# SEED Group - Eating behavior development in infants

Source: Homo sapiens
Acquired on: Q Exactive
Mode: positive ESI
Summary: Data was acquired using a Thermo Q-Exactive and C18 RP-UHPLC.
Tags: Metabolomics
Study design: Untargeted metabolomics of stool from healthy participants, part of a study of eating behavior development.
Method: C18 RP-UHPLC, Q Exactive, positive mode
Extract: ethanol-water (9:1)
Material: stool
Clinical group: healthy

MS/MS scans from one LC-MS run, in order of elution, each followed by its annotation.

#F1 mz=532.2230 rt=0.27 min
206.1023 / 1.00 <C8H16NO5+>
188.0917 / 0.44 <C8H14NO4+>
75.0443 / 0.42 <C3H7O2+>
368.1549 / 0.34 <C14H26NO10+>
86.0601 / 0.26 <C4H8NO+>
140.0704 / 0.23 <C7H10NO2+>
85.0285 / 0.18 <C4H5O2+>
224.1126 / 0.15 <C8H18NO6+>
104.0706 / 0.14 <C4H10NO2+>
158.0812 / 0.14 <C7H12NO3+>
Call: C20H38NO15+; most likely C20H37NO15 as [M+H]+. No structure assigned. Likely class: Organooxygen compounds. Estimated probability 0.99.

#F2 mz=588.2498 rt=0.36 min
262.1283 / 1.00 <C11H20NO6+>
244.1178 / 0.45 <C11H18NO5+>
75.0443 / 0.30 <C3H7O2+>
424.1812 / 0.27 <C17H30NO11+>
216.1232 / 0.27 <C10H18NO4+>
196.0968 / 0.26 <C10H14NO3+>
118.0862 / 0.19 <C5H12NO2+>
72.0810 / 0.13 <C4H10N+>
85.0285 / 0.11 <C4H5O2+>
130.0863 / 0.09 <C6H12NO2+>
Call: Ion formula C23H42NO16+; adduct and structure open. Estimated probability 0.97.

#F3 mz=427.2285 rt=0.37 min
84.0809 / 1.00 <C5H10N+>
181.1335 / 0.54 <C10H17N2O+>
86.0965 / 0.44 <C5H12N+>
164.1070 / 0.35 <C10H14NO+>
212.1281 / 0.26 <C11H18NO3+>
427.2285 / 0.23 <precursor>
103.1230 / 0.23 <C5H15N2+>
229.1547 / 0.13 <C11H21N2O3+>
194.1175 / 0.13 <C11H16NO2+>
223.0313 / 0.12
Call: C17H35N2O10+; most likely C17H34N2O10 as [M+H]+. No structure assigned. Likely class: Organooxygen compounds. Estimated probability 0.93.

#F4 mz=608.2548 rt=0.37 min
282.1332 / 1.00 <C14H20NO5+>
121.0648 / 0.83 <C8H9O+>
444.1866 / 0.45 <C20H30NO10+>
75.0443 / 0.28 <C3H7O2+>
216.1021 / 0.23 <C13H14NO2+>
264.1228 / 0.18 <C14H18NO4+>
85.0285 / 0.14 <C4H5O2+>
138.0913 / 0.12 <C8H12NO+>
91.0390 / 0.08 <C3H7O3+>
150.0914 / 0.08 <C9H12NO+>
Call: Ion formula C26H42NO15+; adduct and structure open. Likely class: Organooxygen compounds. Estimated probability 0.97.

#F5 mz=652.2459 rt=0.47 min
326.1232 / 1.00 <C15H20NO7+>
75.0443 / 0.55 <C3H7O2+>
182.0812 / 0.49 <C9H12NO3+>
308.1123 / 0.46 <C15H18NO6+>
165.0548 / 0.40 <C9H9O3+>
136.0757 / 0.26 <C8H10NO+>
85.0285 / 0.25 <C4H5O2+>
297.0914 / 0.24 <C21H13O2+>
280.1176 / 0.22 <C14H18NO5+>
224.0920 / 0.18 <C11H14NO4+>
Call: C27H42NO17+; most likely C27H41NO17 as [M+H]+. No structure assigned. Estimated probability 0.90.

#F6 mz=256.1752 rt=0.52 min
89.0597 / 1.00 <C4H9O2+>
133.0859 / 0.57
239.1490 / 0.43 <C10H23O6+ (loss of NH3)>
62.0604 / 0.11
177.1122 / 0.07 <C8H17O4+ (loss of C2H9NO2)>
195.1227 / 0.06 <C8H19O5+ (loss of C2H7NO)>
151.0966 / 0.05 <C6H15O4+>
Call: Ion formula C10H26NO6+; adduct and structure open. Likely class: Organooxygen compounds. Estimated probability 1.00.

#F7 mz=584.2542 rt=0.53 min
276.1438 / 1.00 <C12H22NO6+>
258.1333 / 0.40 <C12H20NO5+>
75.0443 / 0.39 <C3H7O2+>
230.1387 / 0.31 <C11H20NO4+>
132.1018 / 0.20 <C6H14NO2+>
86.0965 / 0.17 <C5H12N+>
438.1973 / 0.15 <C18H32NO11+>
85.0284 / 0.13 <C4H5O2+>
210.1125 / 0.12 <C11H16NO3+>
144.1019 / 0.09 <C7H14NO2+>
Call: Ion formula C24H42NO15+; adduct and structure open. Estimated probability 0.98.

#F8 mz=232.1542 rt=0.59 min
85.0285 / 1.00 <C4H5O2+>
232.1544 / 0.34 <precursor>
173.0809 / 0.17 <C8H13O4+ (loss of C3H9N)>
60.0812 / 0.09 <C3H10N+>
74.0603 / 0.05
86.0965 / 0.05
Call: C11H22NO4, seen as [M]+: CAR 4:0. The spectrum gives chain length, not branching or attachment site.
